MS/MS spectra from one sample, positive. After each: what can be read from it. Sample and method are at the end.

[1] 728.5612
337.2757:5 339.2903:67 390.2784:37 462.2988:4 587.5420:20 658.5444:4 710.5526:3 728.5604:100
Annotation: Ion formula C41H79NO7P+; adduct and structure open. Class: Glycerophospholipids. Confidence 1.00. Retention 7.2 min.
Peak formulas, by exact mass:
m/z 337.2757 C21H37O3+
m/z 339.2903 C21H39O3+
m/z 462.2988 C23H45NO6P+
m/z 587.5420 C39H71O3+
m/z 710.5526 C41H77NO6P+
m/z 728.5604 precursor

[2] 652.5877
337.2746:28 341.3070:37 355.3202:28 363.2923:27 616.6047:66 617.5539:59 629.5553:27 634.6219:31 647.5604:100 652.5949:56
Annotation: Lipid: DG 37:2 (C40H74O5, [M+NH4]+). Retention 8.2 min.
Peak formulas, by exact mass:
m/z 337.2746 C21H37O3+
m/z 341.3070 C21H41O3+
m/z 355.3202 C22H43O3+
m/z 617.5539 C40H73O4+
m/z 652.5949 precursor

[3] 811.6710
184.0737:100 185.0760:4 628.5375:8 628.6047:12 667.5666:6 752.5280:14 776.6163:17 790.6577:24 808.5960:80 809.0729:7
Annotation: SM 42:3;O2, C47H91N2O6P, [M+H]+; sphingomyelin by its class-specific fragments. Retention 7.5 min.
Peak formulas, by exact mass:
m/z 184.0737 C5H15NO4P+
m/z 628.6047 C42H78NO2+

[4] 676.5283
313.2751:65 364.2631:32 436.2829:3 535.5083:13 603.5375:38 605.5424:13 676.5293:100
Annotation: Ion formula C37H75NO7P+; adduct and structure open. Class: Glycerophospholipids. Confidence 0.99. Retention 7.0 min.
Peak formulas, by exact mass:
m/z 313.2751 C19H37O3+
m/z 436.2829 C21H43NO6P+
m/z 535.5083 C35H67O3+
m/z 676.5293 precursor

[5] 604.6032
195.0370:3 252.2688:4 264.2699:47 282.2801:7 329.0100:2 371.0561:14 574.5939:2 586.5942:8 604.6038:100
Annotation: Ion formula C40H78NO2+; adduct and structure open. Class: Sphingolipids. Confidence 0.99. Retention 8.5 min.
Peak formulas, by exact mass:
m/z 252.2688 C17H34N+
m/z 264.2699 C18H34N+
m/z 282.2801 C18H36NO+
m/z 574.5939 C39H76NO+
m/z 586.5942 C40H76NO+
m/z 604.6038 precursor

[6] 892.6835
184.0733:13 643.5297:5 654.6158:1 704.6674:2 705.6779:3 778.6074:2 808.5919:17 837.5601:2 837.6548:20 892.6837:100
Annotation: Fragments are those of a phosphatidylcholine. Mass fits PC 44:5, C52H94NO8P, as [M+H]+. Retention 8.1 min.
Peak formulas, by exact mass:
m/z 184.0733 C5H15NO4P+
m/z 643.5297 C41H71O5+
m/z 705.6779 C46H89O4+
m/z 892.6837 precursor

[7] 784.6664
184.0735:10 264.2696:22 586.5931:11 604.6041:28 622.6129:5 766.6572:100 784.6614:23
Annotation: C46H90NO8+; most likely C46H89NO8 as [M+H]+. No structure assigned. Class: Sphingolipids. Confidence 1.00. Retention 7.9 min.
Peak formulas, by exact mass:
m/z 264.2696 C18H34N+
m/z 586.5931 C40H76NO+
m/z 604.6041 C40H78NO2+
m/z 622.6129 C40H80NO3+
m/z 766.6572 C46H88NO7+
m/z 784.6614 precursor

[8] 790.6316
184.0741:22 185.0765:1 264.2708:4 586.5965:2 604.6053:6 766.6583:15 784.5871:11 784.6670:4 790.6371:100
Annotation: PC 36:0, C44H88NO8P, [M+H]+; phosphatidylcholine by its class-specific fragments. Retention 7.9 min.
Peak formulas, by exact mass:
m/z 184.0741 C5H15NO4P+
m/z 586.5965 C40H76NO+
m/z 604.6053 C40H78NO2+
m/z 790.6371 precursor

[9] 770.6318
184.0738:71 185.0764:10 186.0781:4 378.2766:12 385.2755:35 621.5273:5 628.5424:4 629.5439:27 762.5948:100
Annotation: Not annotated. Retention 6.8 min.

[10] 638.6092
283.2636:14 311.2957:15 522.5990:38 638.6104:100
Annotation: Best ion formula, uncertain: C40H80NO4+. Confidence 0.85. Retention 7.5 min.
Peak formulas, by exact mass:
m/z 283.2636 C18H35O2+
m/z 311.2957 C20H39O2+
m/z 522.5990 C36H76N+
m/z 638.6104 precursor

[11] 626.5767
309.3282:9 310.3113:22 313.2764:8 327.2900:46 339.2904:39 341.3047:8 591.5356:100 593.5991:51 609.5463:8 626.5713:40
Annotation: Ion formula C38H76NO5+; adduct and structure open. Confidence 1.00. Retention 8.2 min.
Peak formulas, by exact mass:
m/z 310.3113 C20H40NO+
m/z 327.2900 C20H39O3+
m/z 339.2904 C21H39O3+
m/z 341.3047 C21H41O3+
m/z 591.5356 C38H71O4+
m/z 609.5463 C38H73O5+
m/z 626.5713 precursor

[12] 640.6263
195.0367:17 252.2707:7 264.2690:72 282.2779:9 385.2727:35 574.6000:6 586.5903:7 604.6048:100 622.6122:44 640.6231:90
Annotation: C40H82NO4+; most likely C40H81NO4 as [M+H]+. No structure assigned. Class: Sphingolipids. Confidence 0.94. Retention 7.9 min.
Peak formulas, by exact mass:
m/z 264.2690 C18H34N+
m/z 604.6048 C40H78NO2+
m/z 622.6122 C40H80NO3+
m/z 640.6231 precursor

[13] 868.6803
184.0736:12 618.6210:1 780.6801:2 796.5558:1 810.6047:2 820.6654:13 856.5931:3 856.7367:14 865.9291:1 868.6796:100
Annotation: PC 42:3, C50H94NO8P, [M+H]+; phosphatidylcholine by its class-specific fragments. Retention 8.1 min.
Peak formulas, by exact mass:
m/z 184.0736 C5H15NO4P+
m/z 618.6210 C41H80NO2+
m/z 810.6047 C46H85NO8P+
m/z 868.6796 precursor

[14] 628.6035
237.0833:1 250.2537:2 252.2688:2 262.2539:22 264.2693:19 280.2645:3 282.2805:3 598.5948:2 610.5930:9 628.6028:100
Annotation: Ion formula C42H78NO2+; adduct and structure open. Class: Sphingolipids. Confidence 0.99. Retention 8.1 min.
Peak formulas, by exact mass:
m/z 250.2537 C17H32N+
m/z 252.2688 C17H34N+
m/z 262.2539 C18H32N+
m/z 264.2693 C18H34N+
m/z 280.2645 C18H34NO+
m/z 282.2805 C18H36NO+
m/z 598.5948 C41H76NO+
m/z 610.5930 C42H76NO+
m/z 628.6028 precursor

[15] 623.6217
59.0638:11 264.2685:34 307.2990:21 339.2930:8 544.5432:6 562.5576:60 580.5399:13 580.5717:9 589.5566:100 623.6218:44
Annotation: No annotation. Retention 7.7 min.

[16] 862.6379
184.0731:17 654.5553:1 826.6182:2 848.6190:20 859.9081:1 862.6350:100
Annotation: Lipid: PC 42:6 (C50H88NO8P, [M+H]+). Retention 7.0 min.
Peak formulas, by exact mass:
m/z 184.0731 C5H15NO4P+
m/z 848.6190 C49H87NO8P+
m/z 862.6350 precursor

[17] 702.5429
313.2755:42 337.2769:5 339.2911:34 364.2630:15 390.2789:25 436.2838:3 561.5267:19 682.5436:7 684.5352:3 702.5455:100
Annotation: C39H77NO7P+; most likely C39H76NO7P as [M+H]+. No structure assigned. Class: Glycerophospholipids. Confidence 0.97. Retention 7.1 min.
Peak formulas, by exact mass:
m/z 313.2755 C19H37O3+
m/z 337.2769 C24H35N+•
m/z 339.2911 C21H39O3+
m/z 390.2789 C20H41NO4P+
m/z 436.2838 C21H43NO6P+
m/z 561.5267 C37H69O3+
m/z 684.5352 C39H75NO6P+
m/z 702.5455 precursor

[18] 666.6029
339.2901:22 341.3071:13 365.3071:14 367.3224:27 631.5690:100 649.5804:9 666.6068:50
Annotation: [M+NH4]+ of DG 38:2, C41H76O5 (rule-based lipid annotation). Retention 8.5 min.
Peak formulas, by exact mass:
m/z 339.2901 C21H39O3+
m/z 341.3071 C21H41O3+
m/z 365.3071 C23H41O3+
m/z 367.3224 C23H43O3+
m/z 631.5690 C41H75O4+
m/z 649.5804 C41H77O5+
m/z 666.6068 precursor

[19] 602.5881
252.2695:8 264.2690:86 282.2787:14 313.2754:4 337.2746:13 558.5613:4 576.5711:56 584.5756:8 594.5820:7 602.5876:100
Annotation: Ion formula C40H76NO2+; adduct and structure open. Confidence 0.94. Retention 8.0 min.
Peak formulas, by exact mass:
m/z 252.2695 C17H34N+
m/z 264.2690 C18H34N+
m/z 282.2787 C18H36NO+
m/z 558.5613 C38H72NO+
m/z 576.5711 C38H74NO2+
m/z 584.5756 C40H74NO+
m/z 602.5876 precursor

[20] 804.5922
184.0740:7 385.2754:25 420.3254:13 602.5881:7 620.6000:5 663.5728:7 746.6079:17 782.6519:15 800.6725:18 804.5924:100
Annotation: Ion formula C47H83NO7P+; adduct and structure open. Class: Glycerophospholipids. Confidence 0.96. Retention 7.7 min.
Peak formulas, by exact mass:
m/z 184.0740 C5H15NO4P+
m/z 385.2754 C25H37O3+
m/z 602.5881 C40H76NO2+
m/z 620.6000 C40H78NO3+
m/z 663.5728 C45H75O3+
m/z 804.5924 precursor

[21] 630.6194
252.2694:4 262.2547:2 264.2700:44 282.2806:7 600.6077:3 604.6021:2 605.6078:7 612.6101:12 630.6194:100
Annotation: Ion formula C42H80NO2+; adduct and structure open. Class: Sphingolipids. Confidence 1.00. Retention 8.5 min.
Peak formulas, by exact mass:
m/z 252.2694 C17H34N+
m/z 262.2547 C18H32N+
m/z 264.2700 C18H34N+
m/z 282.2806 C18H36NO+
m/z 600.6077 C41H78NO+
m/z 604.6021 C40H78NO2+
m/z 612.6101 C42H78NO+
m/z 630.6194 precursor

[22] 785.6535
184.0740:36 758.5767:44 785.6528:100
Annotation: Level 3: SM 40:2;O2 | C45H89N2O6P | [M+H]+. Retention 7.4 min.
Peak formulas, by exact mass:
m/z 184.0740 C5H15NO4P+
m/z 785.6528 precursor

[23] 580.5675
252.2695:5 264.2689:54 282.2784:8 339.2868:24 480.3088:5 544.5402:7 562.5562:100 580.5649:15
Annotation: Level 3: Cer 18:1;O2/19:0 | C37H73NO3 | [M+H]+. Retention 7.7 min.
Peak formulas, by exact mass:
m/z 252.2695 C17H34N+
m/z 264.2689 C18H34N+
m/z 562.5562 C37H72NO2+
m/z 580.5649 precursor

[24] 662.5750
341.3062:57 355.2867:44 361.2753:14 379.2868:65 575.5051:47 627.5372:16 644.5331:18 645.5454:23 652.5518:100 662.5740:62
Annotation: diacylglycerol; DG 18:0_20:4; C41H72O5; [M+NH4]+. Retention 8.0 min.
Peak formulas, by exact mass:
m/z 341.3062 C21H41O3+
m/z 355.2867 C21H39O4+
m/z 361.2753 C23H37O3+
m/z 379.2868 C23H39O4+
m/z 575.5051 C37H67O4+
m/z 627.5372 C41H71O4+
m/z 645.5454 C41H73O5+
m/z 662.5740 precursor

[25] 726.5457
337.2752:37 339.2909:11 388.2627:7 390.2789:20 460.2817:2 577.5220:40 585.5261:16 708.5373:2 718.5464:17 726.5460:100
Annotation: C41H77NO7P+; most likely C41H76NO7P as [M+H]+. No structure assigned. Class: Glycerophospholipids. Confidence 0.97. Retention 6.8 min.
Peak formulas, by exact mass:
m/z 337.2752 C21H37O3+
m/z 339.2909 C21H39O3+
m/z 460.2817 C23H43NO6P+
m/z 577.5220 C37H69O4+
m/z 585.5261 C39H69O3+
m/z 708.5373 C41H75NO6P+
m/z 726.5460 precursor

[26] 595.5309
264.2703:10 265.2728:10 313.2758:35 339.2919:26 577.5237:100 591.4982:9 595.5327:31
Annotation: Ion formula C37H71O5+; adduct and structure open. Class: Glycerolipids. Confidence 1.00. Retention 7.9 min.
Peak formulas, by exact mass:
m/z 313.2758 C19H37O3+
m/z 339.2919 C21H39O3+
m/z 577.5237 C37H69O4+
m/z 595.5327 precursor

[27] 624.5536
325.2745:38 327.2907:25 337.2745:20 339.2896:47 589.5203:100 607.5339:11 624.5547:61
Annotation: [M+NH4]+ of DG 35:2, C38H70O5 (rule-based lipid annotation). Retention 7.8 min.
Peak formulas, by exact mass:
m/z 325.2745 C20H37O3+
m/z 327.2907 C20H39O3+
m/z 337.2745 C21H37O3+
m/z 339.2896 C21H39O3+
m/z 589.5203 C38H69O4+
m/z 607.5339 C38H71O5+
m/z 624.5547 precursor

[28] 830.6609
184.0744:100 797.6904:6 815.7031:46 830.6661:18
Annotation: Lipid: PC 39:1 (C47H92NO8P, [M+H]+). Retention 8.3 min.
Peak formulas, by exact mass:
m/z 184.0744 C5H15NO4P+
m/z 830.6661 precursor

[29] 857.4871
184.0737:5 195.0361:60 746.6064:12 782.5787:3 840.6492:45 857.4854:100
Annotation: Not annotated. Retention 7.6 min.

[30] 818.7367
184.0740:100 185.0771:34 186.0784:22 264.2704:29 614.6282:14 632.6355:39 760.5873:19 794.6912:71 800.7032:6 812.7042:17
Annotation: No annotation. Retention 8.3 min.

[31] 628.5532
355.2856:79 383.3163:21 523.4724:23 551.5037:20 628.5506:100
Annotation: C37H74NO6+; most likely C37H70O6 as [M+NH4]+. No structure assigned. Class: Glycerolipids. Confidence 1.00. Retention 8.3 min.
Peak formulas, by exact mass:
m/z 355.2856 C21H39O4+
m/z 383.3163 C23H43O4+
m/z 523.4724 C33H63O4+
m/z 551.5037 C35H67O4+
m/z 628.5506 precursor

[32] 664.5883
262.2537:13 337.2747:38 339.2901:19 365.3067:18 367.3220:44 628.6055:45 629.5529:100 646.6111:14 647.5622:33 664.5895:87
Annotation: DG 38:3, C41H74O5, [M+NH4]+; diacylglycerol by its class-specific fragments. Retention 8.1 min.
Peak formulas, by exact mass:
m/z 262.2537 C18H32N+
m/z 337.2747 C21H37O3+
m/z 339.2901 C21H39O3+
m/z 365.3067 C23H41O3+
m/z 367.3220 C23H43O3+
m/z 629.5529 C41H73O4+
m/z 647.5622 C41H75O5+
m/z 664.5895 precursor

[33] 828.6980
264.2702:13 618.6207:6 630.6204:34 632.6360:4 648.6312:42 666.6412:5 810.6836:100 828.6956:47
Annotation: C48H94NO9+; most likely C48H93NO9 as [M+H]+. No structure assigned. Class: Sphingolipids. Confidence 1.00. Retention 8.2 min.
Peak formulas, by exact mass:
m/z 264.2702 C18H34N+
m/z 618.6207 C41H80NO2+
m/z 630.6204 C42H80NO2+
m/z 632.6360 C42H82NO2+
m/z 648.6312 C42H82NO3+
m/z 666.6412 C42H84NO4+
m/z 810.6836 C48H92NO8+
m/z 828.6956 precursor

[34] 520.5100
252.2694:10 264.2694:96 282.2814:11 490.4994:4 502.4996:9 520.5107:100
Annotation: Ion formula C34H66NO2+; adduct and structure open. Class: Sphingolipids. Confidence 1.00. Retention 6.8 min.
Peak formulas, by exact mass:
m/z 252.2694 C17H34N+
m/z 264.2694 C18H34N+
m/z 282.2814 C18H36NO+
m/z 490.4994 C33H64NO+
m/z 502.4996 C34H64NO+
m/z 520.5107 precursor

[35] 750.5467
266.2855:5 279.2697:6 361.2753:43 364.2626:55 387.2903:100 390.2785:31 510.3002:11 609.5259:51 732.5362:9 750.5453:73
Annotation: C43H77NO7P+; most likely C43H76NO7P as [M+H]+. No structure assigned. Class: Glycerophospholipids. Confidence 0.99. Retention 6.7 min.
Peak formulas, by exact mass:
m/z 266.2855 C18H36N+
m/z 279.2697 C19H35O+
m/z 361.2753 C23H37O3+
m/z 364.2626 C18H39NO4P+
m/z 387.2903 C25H39O3+
m/z 510.3002 C27H45NO6P+
m/z 609.5259 C41H69O3+
m/z 732.5362 C43H75NO6P+
m/z 750.5453 precursor

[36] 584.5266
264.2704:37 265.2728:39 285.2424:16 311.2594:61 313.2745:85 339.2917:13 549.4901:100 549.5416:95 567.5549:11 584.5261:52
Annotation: Ion formula C35H70NO5+; adduct and structure open. Confidence 1.00. Retention 7.5 min.
Peak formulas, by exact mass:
m/z 264.2704 C18H34N+
m/z 285.2424 C17H33O3+
m/z 311.2594 C19H35O3+
m/z 313.2745 C19H37O3+
m/z 339.2917 C21H39O3+
m/z 549.4901 C35H65O4+
m/z 584.5261 precursor

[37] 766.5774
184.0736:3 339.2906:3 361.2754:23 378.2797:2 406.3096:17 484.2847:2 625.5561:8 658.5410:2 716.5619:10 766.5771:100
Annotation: Ion formula C44H81NO7P+; adduct and structure open. Confidence 0.98. Retention 7.5 min.
Peak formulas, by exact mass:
m/z 184.0736 C5H15NO4P+
m/z 339.2906 C21H39O3+
m/z 361.2754 C23H37O3+
m/z 484.2847 C25H43NO6P+
m/z 625.5561 C42H73O3+
m/z 716.5619 C40H79NO7P+
m/z 766.5771 precursor

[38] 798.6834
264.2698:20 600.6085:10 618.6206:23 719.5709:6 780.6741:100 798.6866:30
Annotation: C47H92NO8+; most likely C47H91NO8 as [M+H]+. No structure assigned. Class: Sphingolipids. Confidence 0.99. Retention 8.1 min.
Peak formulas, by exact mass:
m/z 264.2698 C18H34N+
m/z 600.6085 C41H78NO+
m/z 618.6206 C41H80NO2+
m/z 780.6741 C47H90NO7+
m/z 798.6866 precursor

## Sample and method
Sample origin: Rattus norvegicus
Preparation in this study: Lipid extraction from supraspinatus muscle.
Run details: health: rotator cuff tear; material: supraspinatus muscle; time: 10 days after surgery; setting: right shoulder
Dataset: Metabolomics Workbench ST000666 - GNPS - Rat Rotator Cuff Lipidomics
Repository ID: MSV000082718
